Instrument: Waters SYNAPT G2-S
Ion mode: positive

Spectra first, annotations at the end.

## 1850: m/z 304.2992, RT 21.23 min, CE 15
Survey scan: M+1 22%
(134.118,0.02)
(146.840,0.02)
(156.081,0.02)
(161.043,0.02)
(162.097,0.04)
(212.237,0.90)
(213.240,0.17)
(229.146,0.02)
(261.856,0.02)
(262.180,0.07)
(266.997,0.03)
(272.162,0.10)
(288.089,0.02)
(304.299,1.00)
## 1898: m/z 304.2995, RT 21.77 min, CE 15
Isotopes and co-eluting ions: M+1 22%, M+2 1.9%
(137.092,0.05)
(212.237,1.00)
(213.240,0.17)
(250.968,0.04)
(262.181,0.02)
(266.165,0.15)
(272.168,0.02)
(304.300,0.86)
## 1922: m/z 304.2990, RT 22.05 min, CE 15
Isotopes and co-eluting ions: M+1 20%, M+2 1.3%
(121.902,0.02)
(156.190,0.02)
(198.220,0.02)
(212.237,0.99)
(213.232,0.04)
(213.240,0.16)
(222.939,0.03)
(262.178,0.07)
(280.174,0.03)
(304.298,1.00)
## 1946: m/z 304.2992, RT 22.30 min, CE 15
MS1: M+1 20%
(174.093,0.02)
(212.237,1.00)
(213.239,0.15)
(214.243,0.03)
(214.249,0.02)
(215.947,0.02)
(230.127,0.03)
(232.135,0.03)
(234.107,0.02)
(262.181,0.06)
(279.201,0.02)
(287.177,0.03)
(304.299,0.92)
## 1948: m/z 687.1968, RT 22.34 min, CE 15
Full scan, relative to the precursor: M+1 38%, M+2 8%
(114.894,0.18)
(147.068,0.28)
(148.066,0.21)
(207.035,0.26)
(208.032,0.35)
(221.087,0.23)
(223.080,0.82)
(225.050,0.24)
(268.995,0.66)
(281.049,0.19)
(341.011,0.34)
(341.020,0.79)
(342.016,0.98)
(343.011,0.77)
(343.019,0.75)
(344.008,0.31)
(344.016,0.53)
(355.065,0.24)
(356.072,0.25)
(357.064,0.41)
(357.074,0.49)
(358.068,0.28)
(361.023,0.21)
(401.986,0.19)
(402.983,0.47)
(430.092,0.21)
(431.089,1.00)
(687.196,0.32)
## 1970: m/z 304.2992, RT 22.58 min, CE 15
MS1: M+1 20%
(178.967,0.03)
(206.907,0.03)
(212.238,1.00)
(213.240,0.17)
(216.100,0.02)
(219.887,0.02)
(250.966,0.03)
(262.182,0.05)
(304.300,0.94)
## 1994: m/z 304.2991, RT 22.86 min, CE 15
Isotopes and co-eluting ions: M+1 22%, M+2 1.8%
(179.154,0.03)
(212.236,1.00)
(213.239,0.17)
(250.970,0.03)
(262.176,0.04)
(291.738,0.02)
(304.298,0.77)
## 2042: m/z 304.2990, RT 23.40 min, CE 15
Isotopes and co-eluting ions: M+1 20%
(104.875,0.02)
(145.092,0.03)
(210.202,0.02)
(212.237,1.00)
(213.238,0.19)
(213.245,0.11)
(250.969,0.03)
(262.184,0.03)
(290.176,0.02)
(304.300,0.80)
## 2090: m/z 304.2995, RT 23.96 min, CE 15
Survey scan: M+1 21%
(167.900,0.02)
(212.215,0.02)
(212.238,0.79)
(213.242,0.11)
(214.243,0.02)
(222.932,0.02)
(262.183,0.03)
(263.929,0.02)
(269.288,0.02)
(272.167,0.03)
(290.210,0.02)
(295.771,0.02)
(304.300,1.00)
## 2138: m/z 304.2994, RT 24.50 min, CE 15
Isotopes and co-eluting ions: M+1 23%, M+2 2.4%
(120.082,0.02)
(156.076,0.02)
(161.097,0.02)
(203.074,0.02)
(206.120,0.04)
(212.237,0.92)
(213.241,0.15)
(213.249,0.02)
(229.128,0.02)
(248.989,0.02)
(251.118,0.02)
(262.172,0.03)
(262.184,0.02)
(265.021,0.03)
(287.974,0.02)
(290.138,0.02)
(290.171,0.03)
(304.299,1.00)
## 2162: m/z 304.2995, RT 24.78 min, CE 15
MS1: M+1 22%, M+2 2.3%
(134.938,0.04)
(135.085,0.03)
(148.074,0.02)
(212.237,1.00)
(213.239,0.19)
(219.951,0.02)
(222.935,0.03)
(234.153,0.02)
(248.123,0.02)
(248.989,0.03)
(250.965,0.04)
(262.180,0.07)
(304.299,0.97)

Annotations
1850 (304.2992): Benzododecinium, CCCCCCCCCCCC[N+](C)(C)Cc1ccccc1 or a close isomer (C21H38N, [M]+). Class: Benzene and substituted derivatives.
Peaks:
  212.237 = C14H30N+ (C7H8 lost)
  304.299 = C21H38N+ precursor
Ranked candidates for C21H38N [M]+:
  Benzododecinium, CCCCCCCCCCCC[N+](C)(C)Cc1ccccc1: 0.95
  something else: 0.05
1898 (304.2995): Benzododecinium, CCCCCCCCCCCC[N+](C)(C)Cc1ccccc1 or a close isomer (C21H38N, [M]+). Class: Benzene and substituted derivatives.
Peaks:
  212.237 = C14H30N+ (C7H8 lost)
  304.300 = C21H38N+ precursor
Ranked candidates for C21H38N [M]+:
  Benzododecinium, CCCCCCCCCCCC[N+](C)(C)Cc1ccccc1: 0.95
  something else: 0.05
1922 (304.2990): Benzododecinium, CCCCCCCCCCCC[N+](C)(C)Cc1ccccc1 or a close isomer (C21H38N, [M]+). Class: Benzene and substituted derivatives.
Peaks:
  212.237 = C14H30N+ (C7H8 lost)
  304.298 = C21H38N+ precursor
Ranked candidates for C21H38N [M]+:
  Benzododecinium, CCCCCCCCCCCC[N+](C)(C)Cc1ccccc1: 0.95
  something else: 0.05
1946 (304.2992): Benzododecinium, CCCCCCCCCCCC[N+](C)(C)Cc1ccccc1 or a close isomer (C21H38N, [M]+). Class: Benzene and substituted derivatives.
Peaks:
  212.237 = C14H30N+ (C7H8 lost)
  304.299 = C21H38N+ precursor
Ranked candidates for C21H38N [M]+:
  Benzododecinium, CCCCCCCCCCCC[N+](C)(C)Cc1ccccc1: 0.94
  something else: 0.06
1948 (687.1968): Formula C26H29F3N8O11 ([M+H]+), rings plus double bonds: 15. No structure assigned.
Peaks:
  147.068 = C4H8FN4O+
  208.032 = C6H5F3N3O2+
  221.087 = C6H13N4O5+
  344.008 = C7H5F3N5O8+
  687.196 = C26H30F3N8O11+ precursor
1970 (304.2992): Benzododecinium, CCCCCCCCCCCC[N+](C)(C)Cc1ccccc1 or a close isomer (C21H38N, [M]+). Class: Benzene and substituted derivatives.
Peaks:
  212.238 = C14H30N+ (C7H8 lost)
  304.300 = C21H38N+ precursor
Ranked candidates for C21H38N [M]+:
  Benzododecinium, CCCCCCCCCCCC[N+](C)(C)Cc1ccccc1: 0.95
  something else: 0.05
1994 (304.2991): Benzododecinium, CCCCCCCCCCCC[N+](C)(C)Cc1ccccc1 or a close isomer (C21H38N, [M]+). Class: Benzene and substituted derivatives.
Peaks:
  212.236 = C14H30N+ (C7H8 lost)
  304.298 = C21H38N+ precursor
Ranked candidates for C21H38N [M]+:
  Benzododecinium, CCCCCCCCCCCC[N+](C)(C)Cc1ccccc1: 0.95
  something else: 0.05
2042 (304.2990): Benzododecinium, CCCCCCCCCCCC[N+](C)(C)Cc1ccccc1 or a close isomer (C21H38N, [M]+). Class: Benzene and substituted derivatives.
Peaks:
  212.237 = C14H30N+ (C7H8 lost)
  304.300 = C21H38N+ precursor
Ranked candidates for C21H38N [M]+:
  Benzododecinium, CCCCCCCCCCCC[N+](C)(C)Cc1ccccc1: 0.94
  something else: 0.06
2090 (304.2995): Benzododecinium, CCCCCCCCCCCC[N+](C)(C)Cc1ccccc1 or a close isomer (C21H38N, [M]+). Class: Benzene and substituted derivatives.
Peaks:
  212.238 = C14H30N+ (C7H8 lost)
  304.300 = C21H38N+ precursor
Ranked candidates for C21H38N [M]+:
  Benzododecinium, CCCCCCCCCCCC[N+](C)(C)Cc1ccccc1: 0.94
  something else: 0.06
2138 (304.2994): Benzododecinium, CCCCCCCCCCCC[N+](C)(C)Cc1ccccc1 or a close isomer (C21H38N, [M]+). Class: Benzene and substituted derivatives.
Peaks:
  212.237 = C14H30N+ (C7H8 lost)
  304.299 = C21H38N+ precursor
Ranked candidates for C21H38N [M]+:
  Benzododecinium, CCCCCCCCCCCC[N+](C)(C)Cc1ccccc1: 0.94
  something else: 0.06
2162 (304.2995): Benzododecinium, CCCCCCCCCCCC[N+](C)(C)Cc1ccccc1 or a close isomer (C21H38N, [M]+). Class: Benzene and substituted derivatives.
Peaks:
  212.237 = C14H30N+ (C7H8 lost)
  304.299 = C21H38N+ precursor
Ranked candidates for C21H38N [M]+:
  Benzododecinium, CCCCCCCCCCCC[N+](C)(C)Cc1ccccc1: 0.95
  something else: 0.05
